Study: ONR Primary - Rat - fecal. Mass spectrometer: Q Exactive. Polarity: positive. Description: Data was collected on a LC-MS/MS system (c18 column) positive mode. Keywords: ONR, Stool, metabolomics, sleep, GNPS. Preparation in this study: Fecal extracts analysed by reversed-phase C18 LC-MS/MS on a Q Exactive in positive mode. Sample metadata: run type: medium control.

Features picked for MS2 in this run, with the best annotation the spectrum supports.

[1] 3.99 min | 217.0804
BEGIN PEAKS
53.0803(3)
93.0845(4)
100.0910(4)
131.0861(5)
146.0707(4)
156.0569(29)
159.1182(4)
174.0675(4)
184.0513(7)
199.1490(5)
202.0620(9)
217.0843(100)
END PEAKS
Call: Unknown.

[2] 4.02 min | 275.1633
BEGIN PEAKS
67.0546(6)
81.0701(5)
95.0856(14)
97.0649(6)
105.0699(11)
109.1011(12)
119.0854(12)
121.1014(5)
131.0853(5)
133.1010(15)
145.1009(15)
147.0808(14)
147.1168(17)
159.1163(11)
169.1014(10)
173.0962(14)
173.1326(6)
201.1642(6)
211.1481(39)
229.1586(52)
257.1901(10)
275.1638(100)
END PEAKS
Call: Ion formula C17H23O3+; adduct and structure open.
Assigned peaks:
m/z 275.1638 C17H23O3+ precursor
m/z 229.1586 C16H21O+ (loss of CH2O2)
m/z 211.1481 C16H19+ (loss of CH2O2 + H2O)
m/z 201.1642 C15H21+ (loss of C2H2O3)
m/z 173.1326 C13H17+
m/z 173.0962 C12H13O+
m/z 169.1014 C13H13+
m/z 159.1163 C12H15+
m/z 147.1168 C11H15+
m/z 147.0808 C10H11O+
m/z 145.1009 C11H13+
m/z 133.1010 C10H13+
m/z 131.0853 C10H11+
m/z 121.1014 C9H13+
m/z 119.0854 C9H11+
m/z 109.1011 C8H13+
m/z 105.0699 C8H9+
m/z 97.0649 C6H9O+
m/z 95.0856 C7H11+
m/z 81.0701 C6H9+
m/z 67.0546 C5H7+

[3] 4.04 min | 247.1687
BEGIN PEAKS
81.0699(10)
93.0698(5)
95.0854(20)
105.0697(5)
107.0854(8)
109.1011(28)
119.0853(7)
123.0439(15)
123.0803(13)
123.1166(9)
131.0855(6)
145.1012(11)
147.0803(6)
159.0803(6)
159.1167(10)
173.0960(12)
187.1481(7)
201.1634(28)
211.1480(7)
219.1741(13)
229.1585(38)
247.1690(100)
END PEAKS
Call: Ion formula C16H23O2+; adduct and structure open.
Assigned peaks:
m/z 247.1690 C16H23O2+ precursor
m/z 229.1585 C16H21O+ (loss of H2O)
m/z 219.1741 C15H23O+ (loss of CO)
m/z 211.1480 C16H19+ (loss of 2 H2O)
m/z 201.1634 C15H21+ (loss of CH2O2)
m/z 187.1481 C14H19+ (loss of C2H4O2)
m/z 173.0960 C12H13O+ (loss of C4H10O)
m/z 159.1167 C12H15+ (loss of C4H8O2)
m/z 159.0803 C11H11O+ (loss of C5H12O)
m/z 147.0803 C10H11O+
m/z 145.1012 C11H13+
m/z 131.0855 C10H11+
m/z 123.1166 C9H15+
m/z 123.0803 C8H11O+
m/z 123.0439 C7H7O2+
m/z 119.0853 C9H11+
m/z 109.1011 C8H13+
m/z 107.0854 C8H11+
m/z 105.0697 C8H9+
m/z 95.0854 C7H11+
m/z 93.0698 C7H9+
m/z 81.0699 C6H9+

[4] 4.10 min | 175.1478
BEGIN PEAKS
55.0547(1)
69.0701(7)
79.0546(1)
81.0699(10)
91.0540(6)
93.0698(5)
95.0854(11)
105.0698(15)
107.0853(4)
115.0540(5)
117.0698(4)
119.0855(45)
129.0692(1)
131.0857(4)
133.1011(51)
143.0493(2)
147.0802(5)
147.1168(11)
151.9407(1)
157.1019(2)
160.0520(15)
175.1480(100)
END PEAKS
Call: Ion formula C13H19+; adduct and structure open.
Assigned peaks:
m/z 175.1480 C13H19+ precursor
m/z 147.1168 C11H15+ (loss of C2H4)
m/z 133.1011 C10H13+ (loss of C3H6)
m/z 131.0857 C10H11+ (loss of C3H8)
m/z 119.0855 C9H11+ (loss of C4H8)
m/z 117.0698 C9H9+ (loss of C4H10)
m/z 107.0853 C8H11+ (loss of C5H8)
m/z 105.0698 C8H9+ (loss of C5H10)
m/z 95.0854 C7H11+ (loss of C6H8)
m/z 93.0698 C7H9+ (loss of C6H10)
m/z 91.0540 C7H7+ (loss of C6H12)
m/z 81.0699 C6H9+ (loss of C7H10)
m/z 69.0701 C5H9+

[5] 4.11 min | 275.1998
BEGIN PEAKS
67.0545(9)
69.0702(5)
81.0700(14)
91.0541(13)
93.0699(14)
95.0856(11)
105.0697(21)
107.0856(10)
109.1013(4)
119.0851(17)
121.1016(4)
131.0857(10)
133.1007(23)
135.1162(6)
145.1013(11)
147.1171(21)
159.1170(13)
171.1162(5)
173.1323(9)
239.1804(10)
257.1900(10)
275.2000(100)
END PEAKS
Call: Ion formula C18H27O2+; adduct and structure open. Likely class: Fatty Acyls.
Assigned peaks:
m/z 275.2000 C18H27O2+ precursor
m/z 257.1900 C18H25O+ (loss of H2O)
m/z 173.1323 C13H17+
m/z 171.1162 C13H15+
m/z 159.1170 C12H15+
m/z 147.1171 C11H15+
m/z 145.1013 C11H13+
m/z 135.1162 C10H15+
m/z 133.1007 C10H13+
m/z 131.0857 C10H11+
m/z 121.1016 C9H13+
m/z 119.0851 C9H11+
m/z 109.1013 C8H13+
m/z 107.0856 C8H11+
m/z 105.0697 C8H9+
m/z 95.0856 C7H11+
m/z 93.0699 C7H9+
m/z 91.0541 C7H7+
m/z 81.0700 C6H9+
m/z 69.0702 C5H9+
m/z 67.0545 C5H7+

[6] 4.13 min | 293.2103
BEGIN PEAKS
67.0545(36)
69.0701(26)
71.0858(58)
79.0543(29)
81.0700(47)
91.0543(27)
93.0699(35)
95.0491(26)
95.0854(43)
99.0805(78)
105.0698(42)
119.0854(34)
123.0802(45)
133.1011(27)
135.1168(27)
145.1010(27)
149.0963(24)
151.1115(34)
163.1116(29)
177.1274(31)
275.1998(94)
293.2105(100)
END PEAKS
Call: Ion formula C18H29O3+; adduct and structure open.
Assigned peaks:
m/z 293.2105 C18H29O3+ precursor
m/z 275.1998 C18H27O2+ (loss of H2O)
m/z 177.1274 C12H17O+
m/z 163.1116 C11H15O+
m/z 151.1115 C10H15O+
m/z 149.0963 C10H13O+
m/z 145.1010 C11H13+
m/z 135.1168 C10H15+
m/z 133.1011 C10H13+
m/z 123.0802 C8H11O+
m/z 119.0854 C9H11+
m/z 105.0698 C8H9+
m/z 99.0805 C6H11O+
m/z 95.0854 C7H11+
m/z 95.0491 C6H7O+
m/z 93.0699 C7H9+
m/z 91.0543 C7H7+
m/z 81.0700 C6H9+
m/z 79.0543 C6H7+
m/z 71.0858 C5H11+
m/z 69.0701 C5H9+
m/z 67.0545 C5H7+

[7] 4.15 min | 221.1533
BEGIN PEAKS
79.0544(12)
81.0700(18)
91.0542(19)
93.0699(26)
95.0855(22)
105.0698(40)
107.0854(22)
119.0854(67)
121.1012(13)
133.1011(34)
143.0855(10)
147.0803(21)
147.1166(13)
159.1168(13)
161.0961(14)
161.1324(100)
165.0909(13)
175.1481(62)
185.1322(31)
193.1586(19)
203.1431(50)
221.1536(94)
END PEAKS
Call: Level 3: related to the [M+H-H2O]+ ion of Walleminone, C=C1CC(O)C(O)C(C)C(=O)CC2C1CC2(C)C, with -CH2 (-14.0157 Da). Ion formula C14H21O2+. Treat the relationship as a lead only.
Assigned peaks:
m/z 221.1536 C14H21O2+ precursor
m/z 203.1431 C14H19O+ (loss of H2O)
m/z 185.1322 C14H17+ (loss of 2 H2O)
m/z 175.1481 C13H19+ (loss of CH2O2)
m/z 165.0909 C10H13O2+ (loss of C4H8)
m/z 161.1324 C12H17+ (loss of C2H4O2)
m/z 161.0961 C11H13O+ (loss of C3H8O)
m/z 159.1168 C12H15+ (loss of C2H6O2)
m/z 147.1166 C11H15+ (loss of C3H6O2)
m/z 147.0803 C10H11O+ (loss of C4H10O)
m/z 143.0855 C11H11+ (loss of C3H10O2)
m/z 133.1011 C10H13+ (loss of C4H8O2)
m/z 121.1012 C9H13+
m/z 119.0854 C9H11+
m/z 107.0854 C8H11+
m/z 105.0698 C8H9+
m/z 95.0855 C7H11+
m/z 93.0699 C7H9+
m/z 91.0542 C7H7+
m/z 81.0700 C6H9+
m/z 79.0544 C6H7+

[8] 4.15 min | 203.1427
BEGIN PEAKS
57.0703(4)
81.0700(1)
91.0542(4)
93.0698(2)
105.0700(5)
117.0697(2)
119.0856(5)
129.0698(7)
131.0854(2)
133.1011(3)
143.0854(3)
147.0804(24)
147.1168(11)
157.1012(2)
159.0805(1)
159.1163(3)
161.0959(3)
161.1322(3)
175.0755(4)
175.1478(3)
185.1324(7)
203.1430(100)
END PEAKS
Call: Ion formula C14H19O+; adduct and structure open. Co-elutes with 7, which gives this ion as a fragment: possibly formed in the source.
Assigned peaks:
m/z 203.1430 C14H19O+ precursor
m/z 185.1324 C14H17+ (loss of H2O)
m/z 175.1478 C13H19+ (loss of CO)
m/z 161.1322 C12H17+ (loss of C2H2O)
m/z 161.0959 C11H13O+ (loss of C3H6)
m/z 159.1163 C12H15+ (loss of C2H4O)
m/z 159.0805 C11H11O+ (loss of C3H8)
m/z 157.1012 C12H13+ (loss of C2H6O)
m/z 147.1168 C11H15+ (loss of C3H4O)
m/z 147.0804 C10H11O+ (loss of C4H8)
m/z 143.0854 C11H11+ (loss of C3H8O)
m/z 133.1011 C10H13+ (loss of C4H6O)
m/z 131.0854 C10H11+ (loss of C4H8O)
m/z 129.0698 C10H9+ (loss of C4H10O)
m/z 119.0856 C9H11+ (loss of C5H8O)
m/z 117.0697 C9H9+ (loss of C5H10O)
m/z 105.0700 C8H9+ (loss of C6H10O)
m/z 93.0698 C7H9+
m/z 91.0542 C7H7+
m/z 81.0700 C6H9+
m/z 57.0703 C4H9+

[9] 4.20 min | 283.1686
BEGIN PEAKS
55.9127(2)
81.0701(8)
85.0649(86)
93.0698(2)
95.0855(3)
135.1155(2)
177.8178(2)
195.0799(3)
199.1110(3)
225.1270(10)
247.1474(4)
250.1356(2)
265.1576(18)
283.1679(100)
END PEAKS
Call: Ion formula C19H23O2+; adduct and structure open.
Assigned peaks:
m/z 283.1679 C19H23O2+ precursor
m/z 247.1474 C19H19+ (loss of 2 H2O)
m/z 225.1270 C16H17O+ (loss of C3H6O)
m/z 85.0649 C5H9O+
m/z 81.0701 C6H9+

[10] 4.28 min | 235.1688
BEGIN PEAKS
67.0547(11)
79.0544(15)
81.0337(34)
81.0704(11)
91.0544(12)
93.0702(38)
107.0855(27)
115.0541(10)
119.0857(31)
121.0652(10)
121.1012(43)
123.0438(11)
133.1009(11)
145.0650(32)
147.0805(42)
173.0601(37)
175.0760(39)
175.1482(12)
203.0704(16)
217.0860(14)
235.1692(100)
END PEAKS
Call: Ion formula C15H23O2+; adduct and structure open.
Assigned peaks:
m/z 235.1692 C15H23O2+ precursor
m/z 175.1482 C13H19+ (loss of C2H4O2)
m/z 147.0805 C10H11O+ (loss of C5H12O)
m/z 133.1009 C10H13+
m/z 123.0438 C7H7O2+
m/z 121.1012 C9H13+
m/z 121.0652 C8H9O+
m/z 119.0857 C9H11+
m/z 115.0541 C9H7+
m/z 107.0855 C8H11+
m/z 93.0702 C7H9+
m/z 91.0544 C7H7+
m/z 81.0704 C6H9+
m/z 81.0337 C5H5O+
m/z 79.0544 C6H7+
m/z 67.0547 C5H7+

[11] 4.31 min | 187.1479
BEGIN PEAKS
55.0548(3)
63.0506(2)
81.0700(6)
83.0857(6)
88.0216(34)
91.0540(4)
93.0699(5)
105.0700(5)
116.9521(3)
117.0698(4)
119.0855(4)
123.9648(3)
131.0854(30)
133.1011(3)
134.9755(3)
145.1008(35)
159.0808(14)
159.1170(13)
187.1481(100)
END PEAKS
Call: Ion formula C14H19+; adduct and structure open.
Assigned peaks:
m/z 187.1481 C14H19+ precursor
m/z 159.1170 C12H15+ (loss of C2H4)
m/z 145.1008 C11H13+ (loss of C3H6)
m/z 133.1011 C10H13+ (loss of C4H6)
m/z 131.0854 C10H11+ (loss of C4H8)
m/z 119.0855 C9H11+ (loss of C5H8)
m/z 117.0698 C9H9+ (loss of C5H10)
m/z 105.0700 C8H9+ (loss of C6H10)
m/z 93.0699 C7H9+ (loss of C7H10)
m/z 91.0540 C7H7+ (loss of C7H12)
m/z 83.0857 C6H11+
m/z 81.0700 C6H9+
m/z 55.0548 C4H7+

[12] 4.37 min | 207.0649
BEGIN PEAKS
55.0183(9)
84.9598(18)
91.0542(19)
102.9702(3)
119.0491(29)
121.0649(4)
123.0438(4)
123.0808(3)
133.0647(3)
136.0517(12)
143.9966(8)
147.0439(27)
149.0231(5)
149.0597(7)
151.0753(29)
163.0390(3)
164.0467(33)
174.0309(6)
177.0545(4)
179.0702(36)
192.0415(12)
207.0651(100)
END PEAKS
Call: Ion formula C11H11O4+; adduct and structure open.
Assigned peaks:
m/z 207.0651 C11H11O4+ precursor
m/z 192.0415 C10H8O4+•
m/z 179.0702 C10H11O3+ (loss of CO)
m/z 177.0545 C10H9O3+ (loss of CH2O)
m/z 174.0309 C10H6O3+•
m/z 164.0467 C9H8O3+•
m/z 163.0390 C9H7O3+ (loss of C2H4O)
m/z 151.0753 C9H11O2+ (loss of C2O2)
m/z 149.0597 C9H9O2+ (loss of C2H2O2)
m/z 149.0231 C8H5O3+ (loss of C3H6O)
m/z 147.0439 C9H7O2+ (loss of C2H4O2)
m/z 136.0517 C8H8O2+•
m/z 133.0647 C9H9O+ (loss of C2H2O3)
m/z 123.0808 C8H11O+ (loss of C3O3)
m/z 123.0438 C7H7O2+ (loss of C4H4O2)
m/z 121.0649 C8H9O+ (loss of C3H2O3)
m/z 119.0491 C8H7O+ (loss of C3H4O3)
m/z 91.0542 C7H7+
m/z 55.0183 C3H3O+

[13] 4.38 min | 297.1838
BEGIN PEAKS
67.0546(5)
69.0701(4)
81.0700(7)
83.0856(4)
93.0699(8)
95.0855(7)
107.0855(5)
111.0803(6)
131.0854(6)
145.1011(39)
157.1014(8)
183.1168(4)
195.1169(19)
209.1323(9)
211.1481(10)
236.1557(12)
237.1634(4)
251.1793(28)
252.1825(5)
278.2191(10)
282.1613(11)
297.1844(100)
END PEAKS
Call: Ion formula C20H25O2+; adduct and structure open.
Assigned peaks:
m/z 297.1844 C20H25O2+ precursor
m/z 282.1613 C19H22O2+•
m/z 251.1793 C19H23+ (loss of CH2O2)
m/z 237.1634 C18H21+ (loss of C2H4O2)
m/z 236.1557 C18H20+•
m/z 211.1481 C16H19+ (loss of C4H6O2)
m/z 209.1323 C16H17+ (loss of C4H8O2)
m/z 195.1169 C15H15+
m/z 183.1168 C14H15+
m/z 157.1014 C12H13+
m/z 145.1011 C11H13+
m/z 131.0854 C10H11+
m/z 111.0803 C7H11O+
m/z 107.0855 C8H11+
m/z 95.0855 C7H11+
m/z 93.0699 C7H9+
m/z 83.0856 C6H11+
m/z 81.0700 C6H9+
m/z 69.0701 C5H9+
m/z 67.0546 C5H7+

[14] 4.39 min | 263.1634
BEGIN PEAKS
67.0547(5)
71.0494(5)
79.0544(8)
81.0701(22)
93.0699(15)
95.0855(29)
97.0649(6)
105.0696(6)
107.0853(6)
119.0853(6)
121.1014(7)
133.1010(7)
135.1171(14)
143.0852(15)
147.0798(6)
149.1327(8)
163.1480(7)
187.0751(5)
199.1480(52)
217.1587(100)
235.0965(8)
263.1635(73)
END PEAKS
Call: Ion formula C16H23O3+; adduct and structure open.
Assigned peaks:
m/z 263.1635 C16H23O3+ precursor
m/z 217.1587 C15H21O+ (loss of CH2O2)
m/z 199.1480 C15H19+ (loss of CH2O2 + H2O)
m/z 163.1480 C12H19+
m/z 149.1327 C11H17+
m/z 147.0798 C10H11O+
m/z 143.0852 C11H11+
m/z 135.1171 C10H15+
m/z 133.1010 C10H13+
m/z 121.1014 C9H13+
m/z 119.0853 C9H11+
m/z 107.0853 C8H11+
m/z 105.0696 C8H9+
m/z 97.0649 C6H9O+
m/z 95.0855 C7H11+
m/z 93.0699 C7H9+
m/z 81.0701 C6H9+
m/z 79.0544 C6H7+
m/z 71.0494 C4H7O+
m/z 67.0547 C5H7+

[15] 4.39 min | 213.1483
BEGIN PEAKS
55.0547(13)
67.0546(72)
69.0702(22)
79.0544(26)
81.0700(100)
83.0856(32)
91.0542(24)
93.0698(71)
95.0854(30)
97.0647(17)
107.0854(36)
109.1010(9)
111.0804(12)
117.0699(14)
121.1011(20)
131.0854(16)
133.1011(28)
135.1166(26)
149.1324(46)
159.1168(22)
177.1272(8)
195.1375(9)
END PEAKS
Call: Ion formula C12H21O3+; adduct and structure open.
Ranked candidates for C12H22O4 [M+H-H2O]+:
Dodecanedioic acid, O=C(O)CCCCCCCCCCC(=O)O (13%)
none of these (87%)
Assigned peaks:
m/z 195.1375 C12H19O2+ (loss of H2O)
m/z 177.1272 C12H17O+ (loss of 2 H2O)
m/z 159.1168 C12H15+ (loss of 3 H2O)
m/z 149.1324 C11H17+ (loss of CH2O2 + H2O)
m/z 135.1166 C10H15+ (loss of C2H6O3)
m/z 133.1011 C10H13+ (loss of C2H8O3)
m/z 131.0854 C10H11+ (loss of C2H10O3)
m/z 121.1011 C9H13+ (loss of C3H8O3)
m/z 117.0699 C9H9+ (loss of C3H12O3)
m/z 111.0804 C7H11O+
m/z 109.1010 C8H13+
m/z 107.0854 C8H11+
m/z 97.0647 C6H9O+
m/z 95.0854 C7H11+
m/z 93.0698 C7H9+
m/z 91.0542 C7H7+
m/z 83.0856 C6H11+
m/z 81.0700 C6H9+
m/z 79.0544 C6H7+
m/z 69.0702 C5H9+
m/z 67.0546 C5H7+
m/z 55.0547 C4H7+

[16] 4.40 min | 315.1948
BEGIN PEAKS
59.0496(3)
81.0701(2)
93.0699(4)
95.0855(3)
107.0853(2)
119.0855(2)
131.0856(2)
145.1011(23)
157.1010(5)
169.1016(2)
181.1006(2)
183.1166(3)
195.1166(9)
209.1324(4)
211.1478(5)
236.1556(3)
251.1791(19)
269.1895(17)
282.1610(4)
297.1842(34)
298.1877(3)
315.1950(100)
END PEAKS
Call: Ion formula C20H27O3+; adduct and structure open. Likely class: Prenol lipids.
Assigned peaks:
m/z 315.1950 C20H27O3+ precursor
m/z 297.1842 C20H25O2+ (loss of H2O)
m/z 282.1610 C19H22O2+•
m/z 269.1895 C19H25O+ (loss of CH2O2)
m/z 251.1791 C19H23+ (loss of CH2O2 + H2O)
m/z 211.1478 C16H19+
m/z 209.1324 C16H17+
m/z 195.1166 C15H15+
m/z 183.1166 C14H15+
m/z 181.1006 C14H13+
m/z 169.1016 C13H13+
m/z 157.1010 C12H13+
m/z 145.1011 C11H13+
m/z 131.0856 C10H11+
m/z 119.0855 C9H11+
m/z 107.0853 C8H11+
m/z 95.0855 C7H11+
m/z 93.0699 C7H9+
m/z 81.0701 C6H9+
m/z 59.0496 C3H7O+

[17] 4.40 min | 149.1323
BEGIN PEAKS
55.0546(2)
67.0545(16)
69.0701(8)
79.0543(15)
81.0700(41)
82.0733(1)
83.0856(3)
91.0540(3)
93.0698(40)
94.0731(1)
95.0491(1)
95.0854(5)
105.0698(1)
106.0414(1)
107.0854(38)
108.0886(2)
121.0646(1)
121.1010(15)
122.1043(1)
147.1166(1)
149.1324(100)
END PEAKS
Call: Ion formula C11H17+; adduct and structure open.
Assigned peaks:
m/z 149.1324 C11H17+ precursor
m/z 121.1010 C9H13+ (loss of C2H4)
m/z 107.0854 C8H11+ (loss of C3H6)
m/z 95.0854 C7H11+ (loss of C4H6)
m/z 93.0698 C7H9+ (loss of C4H8)
m/z 91.0540 C7H7+ (loss of C4H10)
m/z 83.0856 C6H11+ (loss of C5H6)
m/z 81.0700 C6H9+ (loss of C5H8)
m/z 79.0543 C6H7+ (loss of C5H10)
m/z 69.0701 C5H9+ (loss of C6H8)
m/z 67.0545 C5H7+ (loss of C6H10)
m/z 55.0546 C4H7+ (loss of C7H10)

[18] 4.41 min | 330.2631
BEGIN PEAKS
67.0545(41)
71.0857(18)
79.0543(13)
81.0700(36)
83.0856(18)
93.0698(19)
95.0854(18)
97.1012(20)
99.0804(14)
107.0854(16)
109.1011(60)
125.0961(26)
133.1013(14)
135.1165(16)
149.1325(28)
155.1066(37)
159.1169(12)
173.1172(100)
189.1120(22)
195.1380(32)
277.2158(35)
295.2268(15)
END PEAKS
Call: Ion formula C18H36NO4+; adduct and structure open.
Assigned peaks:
m/z 295.2268 C18H31O3+ (loss of H2O + NH3)
m/z 277.2158 C18H29O2+ (loss of 2 H2O + NH3)
m/z 189.1120 C9H17O4+
m/z 173.1172 C9H17O3+
m/z 159.1169 C12H15+
m/z 155.1066 C9H15O2+
m/z 149.1325 C11H17+
m/z 135.1165 C10H15+
m/z 133.1013 C10H13+
m/z 125.0961 C8H13O+
m/z 109.1011 C8H13+
m/z 107.0854 C8H11+
m/z 99.0804 C6H11O+
m/z 97.1012 C7H13+
m/z 95.0854 C7H11+
m/z 93.0698 C7H9+
m/z 83.0856 C6H11+
m/z 81.0700 C6H9+
m/z 79.0543 C6H7+
m/z 71.0857 C5H11+
m/z 67.0545 C5H7+

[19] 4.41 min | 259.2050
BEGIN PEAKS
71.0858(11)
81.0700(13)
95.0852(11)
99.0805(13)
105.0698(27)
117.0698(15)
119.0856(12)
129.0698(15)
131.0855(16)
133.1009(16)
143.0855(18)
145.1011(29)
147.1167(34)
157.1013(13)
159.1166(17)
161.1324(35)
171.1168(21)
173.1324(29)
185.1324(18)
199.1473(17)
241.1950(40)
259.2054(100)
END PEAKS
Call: Ion formula C18H27O+; adduct and structure open. Likely class: Fatty Acyls.
Assigned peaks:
m/z 259.2054 C18H27O+ precursor
m/z 241.1950 C18H25+ (loss of H2O)
m/z 199.1473 C15H19+ (loss of C3H8O)
m/z 185.1324 C14H17+ (loss of C4H10O)
m/z 173.1324 C13H17+ (loss of C5H10O)
m/z 171.1168 C13H15+ (loss of C5H12O)
m/z 161.1324 C12H17+ (loss of C6H10O)
m/z 159.1166 C12H15+
m/z 157.1013 C12H13+
m/z 147.1167 C11H15+
m/z 145.1011 C11H13+
m/z 143.0855 C11H11+
m/z 133.1009 C10H13+
m/z 131.0855 C10H11+
m/z 129.0698 C10H9+
m/z 119.0856 C9H11+
m/z 117.0698 C9H9+
m/z 105.0698 C8H9+
m/z 99.0805 C6H11O+
m/z 95.0852 C7H11+
m/z 81.0700 C6H9+
m/z 71.0858 C5H11+

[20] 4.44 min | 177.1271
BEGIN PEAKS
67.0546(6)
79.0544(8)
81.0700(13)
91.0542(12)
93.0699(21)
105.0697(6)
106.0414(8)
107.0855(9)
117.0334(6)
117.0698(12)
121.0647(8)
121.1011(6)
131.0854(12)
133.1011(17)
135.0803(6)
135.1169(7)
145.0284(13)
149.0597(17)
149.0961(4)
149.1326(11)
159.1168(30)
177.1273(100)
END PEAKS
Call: Ion formula C12H17O+; adduct and structure open.
Assigned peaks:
m/z 177.1273 C12H17O+ precursor
m/z 159.1168 C12H15+ (loss of H2O)
m/z 149.1326 C11H17+ (loss of CO)
m/z 149.0961 C10H13O+ (loss of C2H4)
m/z 135.1169 C10H15+ (loss of C2H2O)
m/z 135.0803 C9H11O+ (loss of C3H6)
m/z 133.1011 C10H13+ (loss of C2H4O)
m/z 131.0854 C10H11+ (loss of C2H6O)
m/z 121.1011 C9H13+ (loss of C3H4O)
m/z 121.0647 C8H9O+ (loss of C4H8)
m/z 117.0698 C9H9+ (loss of C3H8O)
m/z 107.0855 C8H11+ (loss of C4H6O)
m/z 106.0414 C7H6O+•
m/z 105.0697 C8H9+ (loss of C4H8O)
m/z 93.0699 C7H9+ (loss of C5H8O)
m/z 91.0542 C7H7+ (loss of C5H10O)
m/z 81.0700 C6H9+ (loss of C6H8O)
m/z 79.0544 C6H7+ (loss of C6H10O)
m/z 67.0546 C5H7+
